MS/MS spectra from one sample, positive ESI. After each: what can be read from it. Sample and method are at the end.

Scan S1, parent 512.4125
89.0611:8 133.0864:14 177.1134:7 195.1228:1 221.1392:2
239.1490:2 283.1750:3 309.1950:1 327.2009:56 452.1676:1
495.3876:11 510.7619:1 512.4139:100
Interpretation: C26H58NO8+; most likely C26H54O8 as [M+NH4]+. No structure assigned. Class: Organooxygen compounds. Confidence 0.97. Elutes at 102 s.
Possible structures for C26H54O8 [M+NH4]+ (probability): Dodecylheptaglycol, CCCCCCCCCCCCOCCOCCOCCOCCOCCOCCOCCO (18%); CCCCCCCCCCC(C)OCCOCCOCCOCCOCCOCCOCCO (in silico) (7%); CCCCCCCC(CCCC)OCCOCCOCCOCCOCCOCCOCCO (6%); not listed (69%)
Peak formulas, by exact mass: m/z 133.0864 C6H13O3+; m/z 177.1134 C8H17O4+; m/z 239.1490 C10H23O6+; m/z 283.1750 C12H27O7+; m/z 327.2009 C14H31O8+; m/z 495.3876 C26H55O8+ loss of NH3; m/z 512.4139 C26H58NO8+ (precursor)

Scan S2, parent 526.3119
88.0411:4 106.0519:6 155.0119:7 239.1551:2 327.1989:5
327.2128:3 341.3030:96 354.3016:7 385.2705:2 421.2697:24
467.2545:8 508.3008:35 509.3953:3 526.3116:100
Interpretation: Tentative: LPS 18:0 (C24H48NO9P, [M+H]+). Branching and the place of the chain on the backbone are not determined. (lysophosphatidylserine). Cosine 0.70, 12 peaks. Elutes at 103 s.
Peak formulas, by exact mass: m/z 341.3030 C21H41O3+; m/z 354.3016 C21H40NO3+; m/z 385.2705 C18H42O6P+; m/z 421.2697 C21H42O6P+; m/z 526.3116 C24H49NO9P+ (precursor)

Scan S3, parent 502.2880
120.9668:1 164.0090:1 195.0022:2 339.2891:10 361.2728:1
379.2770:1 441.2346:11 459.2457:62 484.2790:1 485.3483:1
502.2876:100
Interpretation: LPE 18:1, C23H46NO7P, [M+Na]+ (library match). The chain is known only by its carbons and double bonds. Belongs to lysophosphatidylethanolamine. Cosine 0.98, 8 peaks. Elutes at 113 s.
Peak formulas, by exact mass: m/z 164.0090 C2H8NNaO4P+; m/z 195.0022 C3H9NaO6P+; m/z 361.2728 C21H38NaO3+; m/z 459.2457 C21H41NaO7P+ loss of C2H5N; m/z 502.2876 C23H46NNaO7P+ (precursor)

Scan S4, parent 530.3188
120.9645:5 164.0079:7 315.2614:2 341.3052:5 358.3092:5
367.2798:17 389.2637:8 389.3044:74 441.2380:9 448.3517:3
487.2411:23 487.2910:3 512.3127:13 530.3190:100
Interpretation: Fragments are those of a lysophosphatidylethanolamine. Mass fits LPE 22:4, C27H48NO7P, as [M+H]+. Elutes at 115 s.
Peak formulas, by exact mass: m/z 341.3052 C21H41O3+; m/z 358.3092 C24H40NO+; m/z 389.3044 C25H41O3+; m/z 441.2380 C23H38O6P+ loss of C4H11NO; m/z 512.3127 C27H47NO6P+ loss of H2O; m/z 530.3190 C27H49NO7P+ (precursor)

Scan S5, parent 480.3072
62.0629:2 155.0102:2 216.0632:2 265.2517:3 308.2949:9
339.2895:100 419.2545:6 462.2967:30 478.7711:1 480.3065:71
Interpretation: Lipid: LPE 18:1 (C23H46NO7P, [M+H]+). Elutes at 118 s.
Peak formulas, by exact mass: m/z 308.2949 C20H38NO+; m/z 339.2895 C21H39O3+; m/z 419.2545 C21H40O6P+ loss of C2H7NO; m/z 462.2967 C23H45NO6P+ loss of H2O; m/z 480.3065 C23H47NO7P+ (precursor)

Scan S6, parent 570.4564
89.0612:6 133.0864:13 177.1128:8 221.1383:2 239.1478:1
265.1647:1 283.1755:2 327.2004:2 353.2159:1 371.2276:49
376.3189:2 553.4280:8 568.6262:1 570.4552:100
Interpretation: C29H64NO9+; most likely C29H60O9 as [M+NH4]+. No structure assigned. Class: Organooxygen compounds. Confidence 0.96. Elutes at 121 s.
Possible structures for C29H60O9 [M+NH4]+ (probability): CCCCCCCCCCCC(C)OCCOCCOCCOCCOCCOCCOCCOCCO (23%); CCCCCCCCCCCCCOCCOCCOCCOCCOCCOCCOCCOCCO (6%); CCCCCCC(CCCCCC)OCCOCCOCCOCCOCCOCCOCCOCCO (in silico) (3%); not listed (68%)
Peak formulas, by exact mass: m/z 133.0864 C6H13O3+; m/z 177.1128 C8H17O4+; m/z 221.1383 C10H21O5+; m/z 327.2004 C14H31O8+; m/z 371.2276 C16H35O9+; m/z 553.4280 C29H61O9+ loss of NH3; m/z 570.4552 C29H64NO9+ (precursor)

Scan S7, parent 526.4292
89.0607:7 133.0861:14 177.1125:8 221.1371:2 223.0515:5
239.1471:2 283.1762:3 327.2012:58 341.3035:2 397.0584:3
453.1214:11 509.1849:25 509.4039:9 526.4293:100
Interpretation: C27H60NO8+; most likely C27H56O8 as [M+NH4]+. No structure assigned. Class: Organooxygen compounds. Confidence 0.92. Elutes at 129 s.
Peak formulas, by exact mass: m/z 283.1762 C12H27O7+; m/z 327.2012 C14H31O8+; m/z 509.4039 C27H57O8+ loss of NH3; m/z 526.4293 C27H60NO8+ (precursor)

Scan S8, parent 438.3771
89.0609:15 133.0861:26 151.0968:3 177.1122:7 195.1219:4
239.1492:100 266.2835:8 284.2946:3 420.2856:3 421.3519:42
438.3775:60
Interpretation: C23H52NO6+; most likely C23H48O6 as [M+NH4]+. No structure assigned. Class: Organooxygen compounds. Confidence 0.98. Elutes at 133 s.
Possible structures for C23H48O6 [M+NH4]+ (probability): 2-[2-[2-[2-(2-tridecoxyethoxy)ethoxy]ethoxy]ethoxy]ethanol, CCCCCCCCCCCCCOCCOCCOCCOCCOCCO (20%); CCCCCCCCCCCC(C)OCCOCCOCCOCCOCCO (in silico) (8%); CC(C)CC(C)CCCC(C)CCOCCOCCOCCOCCOCCO (3%); not listed (69%)
Peak formulas, by exact mass: m/z 239.1492 C10H23O6+; m/z 421.3519 C23H49O6+ loss of NH3; m/z 438.3775 C23H52NO6+ (precursor)

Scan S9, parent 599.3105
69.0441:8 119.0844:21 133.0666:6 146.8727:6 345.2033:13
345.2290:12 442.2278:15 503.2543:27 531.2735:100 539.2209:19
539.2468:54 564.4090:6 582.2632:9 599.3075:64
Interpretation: No confident match or formula. Elutes at 133 s.

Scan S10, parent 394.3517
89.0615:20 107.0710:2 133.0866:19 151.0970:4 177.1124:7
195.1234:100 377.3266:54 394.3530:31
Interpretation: C21H48NO5+; most likely C21H44O5 as [M+NH4]+. No structure assigned. Class: Organooxygen compounds. Confidence 0.95. Elutes at 135 s.
Possible structures for C21H44O5 [M+NH4]+ (probability): 2-[2-[2-(2-tridecoxyethoxy)ethoxy]ethoxy]ethanol, CCCCCCCCCCCCCOCCOCCOCCOCCO (26%); 2-[2-[2-[2-(11-methyldodecoxy)ethoxy]ethoxy]ethoxy]ethanol, CC(C)CCCCCCCCCCOCCOCCOCCOCCO (3%); not listed (71%)
Peak formulas, by exact mass: m/z 195.1234 C8H19O5+; m/z 377.3266 C21H45O5+ loss of NH3; m/z 394.3530 C21H48NO5+ (precursor)

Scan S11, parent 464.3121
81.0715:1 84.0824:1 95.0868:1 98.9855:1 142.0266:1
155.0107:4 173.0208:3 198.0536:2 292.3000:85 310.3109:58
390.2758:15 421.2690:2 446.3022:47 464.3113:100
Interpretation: [M+H]+ of LPE O-18:2, C23H46NO6P. Confidence 0.95. Elutes at 136 s.
Peak formulas, by exact mass: m/z 155.0107 C3H8O5P+; m/z 292.3000 C20H38N+; m/z 310.3109 C20H40NO+; m/z 390.2758 C20H41NO4P+ loss of C3H6O2; m/z 446.3022 C23H45NO5P+ loss of H2O; m/z 464.3113 C23H47NO6P+ (precursor)

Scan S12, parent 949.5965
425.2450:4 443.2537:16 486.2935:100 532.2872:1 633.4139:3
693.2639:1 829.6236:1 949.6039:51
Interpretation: [2M+Na]+ of LPE O-18:2, C23H46NO6P. Another ion of the same compound would help confirm this. Confidence 0.91. Elutes at 139 s.

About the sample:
Source: Mus musculus
Study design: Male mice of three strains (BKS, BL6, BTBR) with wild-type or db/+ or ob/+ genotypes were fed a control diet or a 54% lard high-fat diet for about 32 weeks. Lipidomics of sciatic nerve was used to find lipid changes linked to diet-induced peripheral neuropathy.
Material: sciatic nerve
Method: QTOF positive mode
Genotype: db/+ heterozygote
Time: 36 weeks of age
Treatment: high-fat diet (54% kcal lard)
Strain: BKS (C57BLKS/J)
Study: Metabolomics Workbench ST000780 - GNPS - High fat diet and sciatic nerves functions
